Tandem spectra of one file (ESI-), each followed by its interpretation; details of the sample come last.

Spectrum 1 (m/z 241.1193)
71.0126; 8 "C3H3O2- (loss of C8H14N2O2)" | 111.0188; 8 "C4H3N2O2- (loss of C7H14O2)" | 124.0270; 9 | 140.0709; 5 "C7H10NO2- (loss of C4H7NO2)" | 153.1028; 4 "C8H13N2O- (loss of C3H4O3)" |
169.0980; 11 "C8H13N2O2- (loss of C3H4O2)" | 181.0979; 17 "C9H13N2O2- (loss of C2H4O2)" | 183.0816; 5 | 197.1289; 24 "C10H17N2O2- (loss of CO2)" | 241.1192; 100 "precursor"
The ion is C11H17N2O4-. Estimated probability 1.00. RT = 0.8 min CE 57.

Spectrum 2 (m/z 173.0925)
57.0334; 4 "C3H5O- (loss of C4H8N2O2)" | 72.9919; 2 | 83.0489; 3 | 111.0445; 6 "C6H7O2- (loss of CH6N2O)" | 129.0544; 3 |
130.0866; 100 "C6H12NO2- (loss of HNCO)" | 155.0340; 4
C7H13N2O3-; most likely C7H14N2O3 as [M-H]-. No structure assigned. Likely class: Carboxylic acids and derivatives. Estimated probability 0.98. RT = 1.0 min CE 57.
Possible structures for C7H14N2O3 [M-H]- (probability): CC(C)CC(NC(N)=O)C(=O)O (0.19); 2-(carbamoylamino)-3-methylpentanoic acid, CCC(C)C(NC(N)=O)C(=O)O (0.15); none of these (0.66)

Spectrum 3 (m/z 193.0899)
56.0064; 3 | 79.9565; 100 | 80.9644; 23 "HO3S- (loss of C8H16)" | 97.0432; 3 | 105.0653; 3 |
148.0478; 6 | 178.0378; 5 | 193.0894; 96 "precursor"
C8H17O3S-; most likely C8H18O3S as [M-H]-. No structure assigned. Likely class: Organic sulfonic acids and derivatives. Estimated probability 0.93. RT = 0.8 min CE 57.
Possible structures for C8H18O3S [M-H]- (probability): octane-1-sulfonic acid, CCCCCCCCS(=O)(=O)O (0.48); none of these (0.52)

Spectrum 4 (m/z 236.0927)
84.0817; 5 "C5H10N- (loss of C7H4O4)" | 88.0395; 58 "C3H6NO2- (loss of C9H8O2)" | 91.0547; 7 "C7H7- (loss of C5H7NO4)" | 96.0619; 6 | 147.0451; 7 "C9H7O2- (loss of C3H7NO2)" |
180.0660; 14 "C9H10NO3- (loss of C3H4O)" | 236.0925; 100 "precursor"
C12H14NO4-; most likely C12H15NO4 as [M-H]-. No structure assigned. Likely class: Carboxylic acids and derivatives. Estimated probability 0.97. RT = 0.9 min CE 57.

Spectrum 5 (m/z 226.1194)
82.0288; 6 "C4H4NO- (loss of C6H12N2O2)" | 98.0239; 17 "C4H4NO2- (loss of C6H12N2O)" | 111.0192; 7 "C4H3N2O2- (loss of C6H13NO)" | 129.1031; 10 "C6H13N2O- (loss of C4H3NO2)" | 165.1029; 12 "C9H13N2O- (loss of CH3NO2)" |
167.0820; 25 "C8H11N2O2- (loss of C2H5NO)" | 182.0278; 12 | 183.1136; 14 "C9H15N2O2- (loss of HNCO)" | 208.1088; 16 "C10H14N3O2- (loss of H2O)" | 226.1195; 100 "precursor"
C10H16N3O3-; most likely C10H17N3O3 as [M-H]-. No structure assigned. Likely class: Carboxylic acids and derivatives. Estimated probability 0.96. RT = 0.8 min CE 57.
Possible structures for C10H17N3O3 [M-H]- (probability): CC(C)CC1NC(=O)C(CC(N)=O)NC1=O (0.44); Cordycedipeptide A, CCC(C)C1NC(=O)C(CC(N)=O)NC1=O (0.21); none of these (0.35)

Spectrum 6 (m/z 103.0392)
57.0336; 87 "C3H5O- (loss of CH2O2)" | 58.9950; 29 | 59.0127; 23 "C2H3O2- (loss of C2H4O)" | 72.9232; 7 | 80.0544; 7 |
103.0392; 100 "precursor"
The ion is C4H7O3-. Estimated probability 0.99. RT = 0.7 min CE 57.

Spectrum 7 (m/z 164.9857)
64.9692; 2 | 79.9562; 8 | 80.9643; 100 "HO3S- (loss of C4H4O2)" | 121.0289; 2 | 164.9857; 28 "precursor"
C4H5O5S-; most likely C4H6O5S as [M-H]-. No structure assigned. Estimated probability 0.99. RT = 0.9 min CE 57.
Possible structures for C4H6O5S [M-H]- (probability): 5-oxooxolane-3-sulfonic acid, O=C1CC(S(=O)(=O)O)CO1 (0.20); 5-oxooxolane-2-sulfonic acid, O=C1CCC(S(=O)(=O)O)O1 (0.10); 2-oxooxolane-3-sulfonic acid, O=C1OCCC1S(=O)(=O)O (0.04); none of these (0.66)

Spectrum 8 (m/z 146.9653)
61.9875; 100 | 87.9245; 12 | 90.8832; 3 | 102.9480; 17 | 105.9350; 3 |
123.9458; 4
Not annotated. RT = 0.6 min CE 57.

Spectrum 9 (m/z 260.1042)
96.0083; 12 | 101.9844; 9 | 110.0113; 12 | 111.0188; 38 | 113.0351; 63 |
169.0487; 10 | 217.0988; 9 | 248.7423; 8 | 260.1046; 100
Not annotated. RT = 0.9 min CE 57.

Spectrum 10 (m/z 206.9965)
79.9564; 15 | 80.9643; 100 "HO3S- (loss of C6H6O3)" | 162.9251; 3 | 206.9964; 36 "precursor"
C6H7O6S-; most likely C6H8O6S as [M-H]-. No structure assigned. Estimated probability 0.99. RT = 1.0 min CE 57.
Possible structures for C6H8O6S [M-H]- (probability): hydroxy-[5-(hydroxymethyl)furan-2-yl]methanesulfonic acid, O=S(=O)(O)C(O)c1ccc(CO)o1 (0.31); 2-(2,5-dioxooxolan-3-yl)ethanesulfonic acid, O=C1CC(CCS(=O)(=O)O)C(=O)O1 (0.05); (4-methyl-2,5-dioxooxolan-3-yl)methanesulfonic acid, CC1C(=O)OC(=O)C1CS(=O)(=O)O (0.05); 4.5-Dimethyl-3-hydroxy-2,5-dihydrofuran-2-one sulfate, CC1=C(OS(=O)(=O)O)C(=O)OC1C (0.03); none of these (0.56)

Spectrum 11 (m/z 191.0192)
71.0122; 5 | 85.0284; 32 "C4H5O2- (loss of C2H2O5)" | 87.0079; 43 "C3H3O3- (loss of C3H4O4)" | 102.9478; 31 | 111.0079; 100 "C5H3O3- (loss of CH4O4)" |
142.9922; 5 | 146.9374; 10 | 170.9887; 6 | 178.8951; 6 | 191.0179; 16 "precursor"
Putatively Citric acid (C6H8O7, [M-H]-): O=C(O)CC(O)(CC(=O)O)C(=O)O. Class: Organic acids and derivatives / Carboxylic acids and derivatives. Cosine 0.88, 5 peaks. RT = 1.0 min CE 57.

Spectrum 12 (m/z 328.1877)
56.9982; 3 "C2HO2-" | 84.1123; 4 | 109.0931; 4 | 116.0710; 32 "C5H10NO2-" | 129.1025; 45 "C6H13N2O- (loss of C9H13NO4)" |
155.0820; 7 "C7H11N2O2- (loss of C8H15NO3)" | 196.7740; 3 | 328.1879; 100 "precursor"
The ion is C15H26N3O5-. Estimated probability 0.94. RT = 1.0 min CE 57.

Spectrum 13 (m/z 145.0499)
63.9612; 17 | 80.9944; 19 | 81.0328; 16 "C5H5O- (loss of CH2O2 + H2O)" | 83.0494; 22 "C5H7O- (loss of CH2O3)" | 101.0601; 100 "C5H9O2- (loss of CO2)" |
115.9202; 37 | 132.9113; 17 | 145.0499; 47 "precursor"
The ion is C6H9O4-. Likely class: Fatty Acyls. Estimated probability 1.00. RT = 0.7 min CE 57.

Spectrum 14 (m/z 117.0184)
73.0286; 100 "C3H5O2- (loss of CO2)" | 99.0078; 10 "C4H3O3- (loss of H2O)" | 99.9248; 24 | 117.0184; 19 "precursor"
The ion is C4H5O4-. Estimated probability 1.00. RT = 0.9 min CE 57.

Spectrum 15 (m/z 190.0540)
84.0444; 28 "C4H6NO- (loss of C3H6O2S)" | 98.0599; 15 "C5H8NO- (loss of C2H4O2S)" | 112.0395; 19 "C5H6NO2- (loss of C2H6OS)" | 142.0500; 73 "C6H8NO3- (loss of CH4S)" | 143.8645; 34 |
144.0449; 15 | 146.0606; 16 | 148.0430; 100 "C5H10NO2S- (loss of C2H2O)" | 161.8750; 25 | 190.0532; 84 "precursor"
The ion is C7H12NO3S-. Likely class: Carboxylic acids and derivatives. Estimated probability 1.00. RT = 0.8 min CE 57.

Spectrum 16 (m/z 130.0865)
58.0289; 13 "C2H4NO- (loss of C4H8O)" | 86.0604; 6 "C4H8NO- (loss of C2H4O)" | 88.0395; 9 "C3H6NO2- (loss of C3H6)" | 99.9252; 6 | 130.0866; 100 "precursor"
C6H12NO2-; most likely C6H13NO2 as [M-H]-. No structure assigned. Likely class: Carboxylic acids and derivatives. Estimated probability 0.97. RT = 0.9 min CE 57.

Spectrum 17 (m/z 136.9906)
64.9692; 5 "HO2S- (loss of C3H4O2)" | 65.9224; 2 | 73.0283; 4 | 76.8983; 2 | 79.9564; 100 |
93.0335; 4 | 104.9372; 3 | 109.8668; 2 | 136.9906; 39 "precursor"
C3H5O4S-; most likely C3H6O4S as [M-H]-. No structure assigned. Estimated probability 0.99. RT = 0.9 min CE 57.
Possible structures for C3H6O4S [M-H]- (probability): 2-oxopropane-1-sulfonic acid, CC(=O)CS(=O)(=O)O (0.12); oxiran-2-ylmethanesulfonic acid, O=S(=O)(O)CC1CO1 (0.04); none of these (0.84)

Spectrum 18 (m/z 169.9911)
56.9795; 38 "C2HS- (loss of C4H3NO3)" | 57.9748; 35 "CNS- (loss of C5H4O3)" | 61.9874; 3 | 84.9505; 3 | 104.9377; 3 |
123.8948; 3 | 125.9777; 3 | 126.0011; 100 "C5H4NOS- (loss of CO2)" | 127.8410; 2
C6H4NO3S-; most likely C6H5NO3S as [M-H]-. No structure assigned. Estimated probability 0.99. RT = 0.7 min CE 57.
Possible structures for C6H5NO3S [M-H]- (probability): 2-acetyl-1,3-thiazole-4-carboxylic acid, CC(=O)c1nc(C(=O)O)cs1 (0.23); 5-acetyl-1,3-thiazole-2-carboxylic acid, CC(=O)c1cnc(C(=O)O)s1 (0.04); 2-acetyl-1,3-thiazole-5-carboxylic acid, CC(=O)c1ncc(C(=O)O)s1 (0.03); none of these (0.70)

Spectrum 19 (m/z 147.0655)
57.0335; 17 "C3H5O- (loss of C3H6O3)" | 71.0493; 36 "C4H7O- (loss of C2H4O3)" | 73.0285; 14 "C3H5O2- (loss of C3H6O2)" | 85.0286; 86 "C4H5O2- (loss of C2H6O2)" | 101.0237; 32 "C4H5O3- (loss of C2H6O)" |
101.0688; 5 | 103.0391; 28 "C4H7O3- (loss of C2H4O)" | 147.0656; 100 "precursor"
The ion is C6H11O4-. Estimated probability 1.00. RT = 1.0 min CE 57.

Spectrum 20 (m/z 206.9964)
79.9565; 19 | 80.9643; 100 "HO3S- (loss of C6H6O3)" | 206.9965; 30 "precursor"
C6H7O6S-; most likely C6H8O6S as [M-H]-. No structure assigned. Estimated probability 0.74. RT = 0.9 min CE 57.
Possible structures for C6H8O6S [M-H]- (probability): furaneol sulfate, CC1=C(OS(=O)(=O)O)C(=O)C(C)O1 (0.08); 2-(2,5-dioxooxolan-3-yl)ethanesulfonic acid, O=C1CC(CCS(=O)(=O)O)C(=O)O1 (0.04); 2,7-dioxooxepane-4-sulfonic acid, O=C1CCC(S(=O)(=O)O)CC(=O)O1 (0.03); none of these (0.85)

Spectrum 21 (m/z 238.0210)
63.9437; 52 | 78.9672; 100 "CH3S2- (loss of C6H9NO4)" | 114.0558; 10 "C5H8NO2- (loss of C2H4O2S2)" | 118.1267; 5 | 146.0275; 12 "C5H8NO2S- (loss of C2H4O2S)" |
194.0817; 6
C7H12NO4S2-; most likely C7H13NO4S2 as [M-H]-. No structure assigned. Likely class: Carboxylic acids and derivatives. Estimated probability 0.98. RT = 1.0 min CE 57.
Possible structures for C7H13NO4S2 [M-H]- (probability): CSSCC(NC(=O)C(C)O)C(=O)O (in silico) (0.08); CSSCC(NC(C)C(=O)O)C(=O)O (in silico) (0.07); none of these (0.85)

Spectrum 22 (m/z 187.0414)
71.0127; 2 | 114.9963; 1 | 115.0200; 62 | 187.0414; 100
Unknown. RT = 1.0 min CE 57.

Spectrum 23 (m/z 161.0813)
59.0127; 20 "C2H3O2- (loss of C5H10O2)" | 71.0494; 32 "C4H7O- (loss of C3H6O3)" | 73.0284; 16 "C3H5O2- (loss of C4H8O2)" | 87.0078; 100 "C3H3O3- (loss of C4H10O)" | 99.0444; 60 "C5H7O2- (loss of C2H6O2)" |
115.0391; 15 "C5H7O3- (loss of C2H6O)" | 117.0553; 27 "C5H9O3- (loss of C2H4O)" | 161.0812; 52 "precursor"
The ion is C7H13O4-. Estimated probability 0.97. RT = 0.7 min CE 57.
Possible structures (probability): Mycarose, CC(O)C(O)C(C)(O)CC=O as [M-H]- (0.04); 3-hydroxy-2,2-dimethylbutanal, CC(O)C(C)(C)C=O as [M+HCOO]- (0.04); 2-but-1-enoxyethanol, CCC=COCCO as [M+HCOO]- (0.03); none of these (0.89)

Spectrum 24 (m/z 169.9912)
56.9795; 40 "C2HS- (loss of C4H3NO3)" | 57.9034; 4 | 57.9747; 34 "CNS- (loss of C5H4O3)" | 126.0012; 100 "C5H4NOS- (loss of CO2)"
C6H4NO3S-; most likely C6H5NO3S as [M-H]-. No structure assigned. Estimated probability 0.99. RT = 0.9 min CE 57.
Possible structures for C6H5NO3S [M-H]- (probability): 2-acetyl-1,3-thiazole-4-carboxylic acid, CC(=O)c1nc(C(=O)O)cs1 (0.23); 5-acetyl-1,3-thiazole-2-carboxylic acid, CC(=O)c1cnc(C(=O)O)s1 (0.04); 2-acetyl-1,3-thiazole-5-carboxylic acid, CC(=O)c1ncc(C(=O)O)s1 (0.03); none of these (0.70)

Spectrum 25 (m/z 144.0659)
72.0445; 38 "C3H6NO- (loss of C3H4O2)" | 74.0238; 29 "C2H4NO2- (loss of C4H6O)" | 97.0139; 15 | 100.0396; 100 "C4H6NO2- (loss of C2H4O)" | 100.0642; 13 |
100.0757; 21 "C5H10NO- (loss of CO2)" | 102.0551; 53 "C4H8NO2- (loss of C2H2O)" | 144.0661; 54 "precursor"
C6H10NO3-; most likely C6H11NO3 as [M-H]-. No structure assigned. Likely class: Carboxylic acids and derivatives. Estimated probability 0.98. RT = 0.9 min CE 57.

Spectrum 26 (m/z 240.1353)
65.9391; 20 | 80.9627; 44 | 124.0267; 43 | 169.0975; 40 "C8H13N2O2- (loss of C3H5NO)" | 181.0982; 67 "C9H13N2O2- (loss of C2H5NO)" |
240.1352; 100 "precursor"
C11H18N3O3-; most likely C11H19N3O3 as [M-H]-. No structure assigned. Likely class: Carboxylic acids and derivatives. Estimated probability 0.95. RT = 1.0 min CE 57.
Possible structures for C11H19N3O3 [M-H]- (probability): CC(C)CC1NC(=O)C(CCC(N)=O)NC1=O (0.52); 3-(5-butan-2-yl-3,6-dioxopiperazin-2-yl)propanamide, CCC(C)C1NC(=O)C(CCC(N)=O)NC1=O (in silico) (0.03); none of these (0.45)

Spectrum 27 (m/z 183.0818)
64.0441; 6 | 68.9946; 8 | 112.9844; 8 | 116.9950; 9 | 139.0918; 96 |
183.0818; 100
No confident match or formula. RT = 0.9 min CE 57.

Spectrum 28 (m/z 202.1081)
111.0126; 7 | 116.9269; 12 | 130.0861; 19 "C6H12NO2- (loss of C3H4O2)" | 158.1182; 19 "C8H16NO2- (loss of CO2)" | 202.1083; 100 "precursor"
C9H16NO4-; most likely C9H17NO4 as [M-H]-. No structure assigned. Likely class: Carboxylic acids and derivatives. Estimated probability 0.98. RT = 0.7 min CE 57.

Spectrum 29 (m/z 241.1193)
59.0128; 3 "C2H3O2- (loss of C9H14N2O2)" | 71.0126; 8 "C3H3O2- (loss of C8H14N2O2)" | 111.0185; 8 "C4H3N2O2- (loss of C7H14O2)" | 124.0268; 11 | 129.1022; 4 "C6H13N2O- (loss of C5H4O3)" |
154.1224; 4 "C9H16NO- (loss of C2HNO3)" | 169.0980; 9 "C8H13N2O2- (loss of C3H4O2)" | 181.0977; 18 "C9H13N2O2- (loss of C2H4O2)" | 197.1290; 20 "C10H17N2O2- (loss of CO2)" | 241.1191; 100 "precursor"
The ion is C11H17N2O4-. Estimated probability 1.00. RT = 1.0 min CE 57.

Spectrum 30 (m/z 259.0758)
71.0128; 7 "C3H3O2- (loss of C7H12N2O2S)" | 80.9642; 8 "HO3S- (loss of C10H14N2O)" | 139.0509; 11 "C6H7N2O2- (loss of C4H8O2S)" | 151.0508; 12 "C7H7N2O2- (loss of C3H8O2S)" | 167.0822; 18 "C8H11N2O2- (loss of C2H4O2S)" |
183.8985; 4 | 187.0538; 6 "C7H11N2O2S- (loss of C3H4O2)" | 199.0538; 17 "C8H11N2O2S- (loss of C2H4O2)" | 215.0846; 6 "C9H15N2O2S- (loss of CO2)" | 259.0758; 100 "precursor"
The ion is C10H15N2O4S-. Likely class: Carboximidic acids and derivatives. Estimated probability 0.98. RT = 1.1 min CE 57.

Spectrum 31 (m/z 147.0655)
57.0337; 9 "C3H5O- (loss of C3H6O3)" | 59.0128; 10 "C2H3O2- (loss of C4H8O2)" | 71.0492; 75 "C4H7O- (loss of C2H4O3)" | 85.0285; 13 "C4H5O2- (loss of C2H6O2)" | 87.9242; 21 |
101.0598; 24 "C5H9O2- (loss of CH2O2)" | 102.9479; 27 | 123.9448; 8 | 129.0546; 20 "C6H9O3- (loss of H2O)" | 147.0657; 100 "precursor"
The ion is C6H11O4-. Estimated probability 1.00. RT = 0.9 min CE 57.

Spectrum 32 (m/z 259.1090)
84.0082; 4 "C3H2NO2- (loss of C11H13NO)" | 97.0397; 8 "C4H5N2O- (loss of C10H10O2)" | 114.0552; 4 | 124.0398; 5 "C6H6NO2- (loss of C8H9NO)" | 125.0350; 36 "C5H5N2O2- (loss of C9H10O)" |
151.0499; 4 | 153.0662; 35 "C7H9N2O2- from *C1N=C(O)C2CCCN2C1=O" | 167.0462; 3 | 224.0555; 3 | 259.1088; 100 "precursor"
Putatively cyclo(tyrosyl-prolyl) (C14H16N2O3, [M-H]-): O=C1C(Cc2ccc(O)cc2)N=C(O)C2CCCN12 No standard was run, so an isomer is possible. Belongs to Organic acids and derivatives > Carboxylic acids and derivatives. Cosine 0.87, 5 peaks. RT = 0.7 min CE 57.

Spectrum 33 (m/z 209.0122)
80.9643; 100 "HO3S- (loss of C6H8O3)" | 145.0078; 3 | 209.0125; 21 "precursor"
C6H9O6S-; most likely C6H10O6S as [M-H]-. No structure assigned. Estimated probability 1.00. RT = 0.8 min CE 57.

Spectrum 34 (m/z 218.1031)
71.0128; 11 "C3H3O2- (loss of C6H13NO3)" | 71.0493; 24 "C4H7O- from *C(C)(C)CO" | 88.0395; 100 "C3H6NO2- (loss of C6H10O3)" | 99.0440; 8 "C5H7O2- (loss of C4H9NO3)" | 100.9249; 4 |
116.0711; 3 "C5H10NO2- (loss of C4H6O3)" | 117.9277; 9 | 146.0815; 51 "C6H12NO3- from *NC(=O)C(O)C(C)(C)CO" | 212.0454; 4 | 218.1031; 59 "precursor"
pantothenic acid, C9H17NO5, [M-H]-, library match (level 2). SMILES O=C(O)CCNC(=O)C(O)C(C)(C)CO. (Organic oxygen compounds / Organooxygen compounds). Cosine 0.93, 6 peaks. RT = 1.0 min CE 57.

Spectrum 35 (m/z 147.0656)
57.0334; 14 "C3H5O- (loss of C3H6O3)" | 59.0129; 100 "C2H3O2- (loss of C4H8O2)" | 87.0440; 12 "C4H7O2- (loss of C2H4O2)" | 87.9242; 27 | 101.0601; 35 "C5H9O2- (loss of CH2O2)" |
102.9479; 43 | 117.0155; 21 | 123.9454; 19 | 129.0549; 47 "C6H9O3- (loss of H2O)" | 147.0656; 30 "precursor"
The ion is C6H11O4-. Estimated probability 0.99. RT = 0.8 min CE 57.

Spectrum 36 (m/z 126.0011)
56.9795; 100 "C2HS- (loss of C3H3NO)" | 57.9748; 65 "CNS- (loss of C4H4O)" | 83.9902; 13 "C3H2NS- (loss of C2H2O)" | 126.0010; 16 "precursor"
C5H4NOS-; most likely C5H5NOS as [M-H]-. No structure assigned. Estimated probability 0.99. RT = 0.7 min CE 57.
Possible structures for C5H5NOS [M-H]- (probability): 2-sulfanyl-1H-pyridin-4-one, O=c1cc[nH]c(S)c1 (0.11); 2-Acetylthiazole, CC(=O)c1nccs1 (0.04); none of these (0.85)

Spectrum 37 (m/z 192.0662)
61.9875; 14 | 66.9521; 5 | 74.0238; 30 "C2H4NO2- (loss of C8H6O)" | 91.0543; 14 "C7H7- (loss of C3H3NO3)" | 145.8617; 22 |
147.0446; 21 "C9H7O2- (loss of CH3NO)" | 148.0756; 7 "C9H10NO- (loss of CO2)" | 163.8726; 19 | 192.0661; 100 "precursor"
The ion is C10H10NO3-. Likely class: Carboxylic acids and derivatives. Estimated probability 0.99. RT = 0.7 min CE 57.

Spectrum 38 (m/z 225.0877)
59.0128; 6 "C2H3O2- (loss of C8H10N2O2)" | 71.0126; 6 "C3H3O2- (loss of C7H10N2O2)" | 112.0394; 7 "C5H6NO2- (loss of C5H7NO2)" | 113.0711; 9 "C5H9N2O- (loss of C5H4O3)" | 125.0347; 8 "C5H5N2O2- (loss of C5H8O2)" |
153.0663; 7 "C7H9N2O2- (loss of C3H4O2)" | 165.0663; 26 "C8H9N2O2- (loss of C2H4O2)" | 167.0456; 11 "C7H7N2O3- (loss of C3H6O)" | 181.0979; 41 "C9H13N2O2- (loss of CO2)" | 225.0880; 100 "precursor"
The ion is C10H13N2O4-. Likely class: Carboxylic acids and derivatives. Estimated probability 1.00. RT = 1.0 min CE 57.

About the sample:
MS platform: Thermo Q Exactive HF hybrid Orbitrap
Preparation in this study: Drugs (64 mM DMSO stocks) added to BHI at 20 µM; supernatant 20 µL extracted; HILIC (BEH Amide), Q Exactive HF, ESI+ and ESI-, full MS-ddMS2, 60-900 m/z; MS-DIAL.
Material: bacterial growth medium
Medium: Brain Heart Infusion
Treatment: Diazepam
Run type: medium control
Dose: 20 µM
Data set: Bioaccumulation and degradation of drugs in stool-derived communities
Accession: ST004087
